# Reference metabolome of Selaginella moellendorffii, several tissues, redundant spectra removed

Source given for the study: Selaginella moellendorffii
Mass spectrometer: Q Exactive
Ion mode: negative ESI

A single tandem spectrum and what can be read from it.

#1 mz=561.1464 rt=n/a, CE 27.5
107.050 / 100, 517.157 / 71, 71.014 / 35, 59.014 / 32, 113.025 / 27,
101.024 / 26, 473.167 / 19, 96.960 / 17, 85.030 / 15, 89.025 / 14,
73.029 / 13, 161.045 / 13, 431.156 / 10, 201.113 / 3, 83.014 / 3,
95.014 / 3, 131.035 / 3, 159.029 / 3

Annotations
1 (561.1464): Formula C23H30O16 ([M-H]-), rings plus double bonds: 9. No structure assigned.
Peaks:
517.157 = C22H29O14- (CO2 lost)
473.167 = C21H29O12- (C2O4 lost)
431.156 = C19H27O11-
161.045 = C6H9O5-
113.025 = C5H5O3-
107.050 = C7H7O-
101.024 = C4H5O3-
89.025 = C3H5O3-
85.030 = C4H5O2-
73.029 = C3H5O2-
71.014 = C3H3O2-
59.014 = C2H3O2-
